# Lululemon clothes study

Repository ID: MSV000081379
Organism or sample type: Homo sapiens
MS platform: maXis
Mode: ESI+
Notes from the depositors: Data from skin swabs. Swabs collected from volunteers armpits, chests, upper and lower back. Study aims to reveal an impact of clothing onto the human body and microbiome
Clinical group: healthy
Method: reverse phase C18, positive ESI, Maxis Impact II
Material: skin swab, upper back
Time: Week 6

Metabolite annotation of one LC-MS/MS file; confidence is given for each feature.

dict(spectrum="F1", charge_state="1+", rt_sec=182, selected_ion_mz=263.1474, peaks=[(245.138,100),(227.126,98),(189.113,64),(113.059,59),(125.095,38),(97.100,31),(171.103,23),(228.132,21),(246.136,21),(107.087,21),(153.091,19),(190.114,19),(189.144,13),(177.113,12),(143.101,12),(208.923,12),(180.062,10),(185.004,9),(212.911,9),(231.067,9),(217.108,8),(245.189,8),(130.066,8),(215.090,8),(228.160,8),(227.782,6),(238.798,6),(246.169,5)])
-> Ion formula probably C12H23O6+.
Assigned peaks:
- 245.138 C12H21O5+ (H2O lost)
- 227.126 C12H19O4+ (2 H2O lost)
- 217.108 C10H17O5+ (C2H6O lost)
- 215.090 C10H15O5+ (C2H8O lost)
- 189.113 C9H17O4+ (C3H6O2 lost)
- 177.113 C8H17O4+ (C4H6O2 lost)
- 171.103 C9H15O3+ (C3H8O3 lost)
- 153.091 C9H13O2+ (C3H10O4 lost)
- 125.095 C8H13O+ (C4H10O5 lost)
- 113.059 C6H9O2+ (C6H14O4 lost)
- 107.087 C8H11+ (C4H12O6 lost)
- 97.100 C7H13+ (C5H10O6 lost)

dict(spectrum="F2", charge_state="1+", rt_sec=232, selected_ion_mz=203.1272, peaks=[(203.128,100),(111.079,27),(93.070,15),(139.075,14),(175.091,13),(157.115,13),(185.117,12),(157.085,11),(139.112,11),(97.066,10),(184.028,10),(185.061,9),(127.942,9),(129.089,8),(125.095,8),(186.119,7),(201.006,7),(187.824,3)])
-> The ion is C10H19O4+.
Assigned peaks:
- 203.128 C10H19O4+ precursor
- 185.117 C10H17O3+ (H2O lost)
- 157.085 C8H13O3+ (C2H6O lost)
- 139.112 C9H15O+ (CH2O2 + H2O lost)
- 139.075 C8H11O2+ (C2H8O2 lost)
- 125.095 C8H13O+ (C2H6O3 lost)
- 111.079 C7H11O+ (C3H8O3 lost)
- 97.066 C6H9O+ (C4H10O3 lost)
- 93.070 C7H9+ (C3H10O4 lost)
Structure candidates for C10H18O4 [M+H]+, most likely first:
- 0.14 8-ethoxy-8-oxooctanoic acid, CCOC(=O)CCCCCCC(=O)O
- 0.05 7-ethoxy-2-methyl-7-oxoheptanoic acid, CCOC(=O)CCCCC(C)C(=O)O
- 0.04 7-ethoxy-6-methyl-7-oxoheptanoic acid, CCOC(=O)C(C)CCCCC(=O)O
- 0.77 something else

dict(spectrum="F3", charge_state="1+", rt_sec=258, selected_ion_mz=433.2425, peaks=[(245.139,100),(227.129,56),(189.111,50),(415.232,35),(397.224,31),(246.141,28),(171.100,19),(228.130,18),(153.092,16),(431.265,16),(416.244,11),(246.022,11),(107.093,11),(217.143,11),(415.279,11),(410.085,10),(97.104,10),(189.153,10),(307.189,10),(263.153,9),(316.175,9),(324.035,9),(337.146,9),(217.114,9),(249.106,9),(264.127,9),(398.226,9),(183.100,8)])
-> Ion formula probably C21H37O9+.
Assigned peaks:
- 415.232 C21H35O8+ (H2O lost)
- 397.224 C21H33O7+ (2 H2O lost)
- 337.146 C14H25O9+ (C7H12 lost)
- 307.189 C18H27O4+ (C3H10O5 lost)
- 245.139 C12H21O5+ (C9H16O4 lost)
- 227.129 C12H19O4+
- 217.143 C11H21O4+
- 189.111 C9H17O4+
- 183.100 C10H15O3+
- 171.100 C9H15O3+
- 153.092 C9H13O2+

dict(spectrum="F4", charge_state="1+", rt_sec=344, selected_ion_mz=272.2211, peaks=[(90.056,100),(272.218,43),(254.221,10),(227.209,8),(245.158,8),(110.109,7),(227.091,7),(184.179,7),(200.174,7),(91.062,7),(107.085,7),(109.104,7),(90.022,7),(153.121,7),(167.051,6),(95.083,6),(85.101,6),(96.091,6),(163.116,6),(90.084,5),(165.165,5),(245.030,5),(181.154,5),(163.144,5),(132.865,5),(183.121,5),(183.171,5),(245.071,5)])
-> C15H30NO3+; most likely C15H29NO3 as [M+H]+. No structure assigned. Class: Carboxylic acids and derivatives.
Assigned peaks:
- 165.165 C12H21+ (C3H9NO3 lost)
- 107.085 C8H11+ (C7H19NO3 lost)
- 90.056 C3H8NO2+ (C12H22O lost)
- 85.101 C6H13+ (C9H17NO3 lost)

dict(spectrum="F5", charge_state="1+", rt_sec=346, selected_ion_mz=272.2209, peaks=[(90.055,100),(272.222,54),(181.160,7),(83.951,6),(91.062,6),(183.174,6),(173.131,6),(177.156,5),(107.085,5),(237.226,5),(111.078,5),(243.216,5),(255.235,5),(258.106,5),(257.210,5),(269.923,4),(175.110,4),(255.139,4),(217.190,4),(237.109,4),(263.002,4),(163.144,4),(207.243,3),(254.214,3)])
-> C15H30NO3+; most likely C15H29NO3 as [M+H]+. No structure assigned. Class: Carboxylic acids and derivatives.
Assigned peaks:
- 272.222 C15H30NO3+ precursor
- 183.174 C12H23O+ (C3H7NO2 lost)
- 181.160 C12H21O+ (C3H9NO2 lost)
- 173.131 C13H17+ (C2H13NO3 lost)
- 107.085 C8H11+ (C7H19NO3 lost)
- 90.055 C3H8NO2+ (C12H22O lost)

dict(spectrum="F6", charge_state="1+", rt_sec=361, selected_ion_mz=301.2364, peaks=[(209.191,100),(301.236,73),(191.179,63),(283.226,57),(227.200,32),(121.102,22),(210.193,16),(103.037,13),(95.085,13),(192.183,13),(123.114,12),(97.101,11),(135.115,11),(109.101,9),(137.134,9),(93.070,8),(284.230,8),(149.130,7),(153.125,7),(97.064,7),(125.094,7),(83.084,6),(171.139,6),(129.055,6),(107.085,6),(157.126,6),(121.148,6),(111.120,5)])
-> The ion is C17H33O4+. Class: Glycerolipids.
Assigned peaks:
- 301.236 C17H33O4+ precursor
- 283.226 C17H31O3+ (H2O lost)
- 227.200 C14H27O2+ (C3H6O2 lost)
- 209.191 C14H25O+ (C3H8O3 lost)
- 191.179 C14H23+ (C3H10O4 lost)
- 171.139 C10H19O2+ (C7H14O2 lost)
- 137.134 C10H17+ (C7H16O4 lost)
- 129.055 C6H9O3+ (C11H24O lost)
- 121.102 C9H13+ (C8H20O4 lost)
- 109.101 C8H13+ (C9H20O4 lost)
- 107.085 C8H11+ (C9H22O4 lost)
- 103.037 C4H7O3+ (C13H26O lost)
- 97.101 C7H13+
- 97.064 C6H9O+
- 95.085 C7H11+
- 93.070 C7H9+
- 83.084 C6H11+
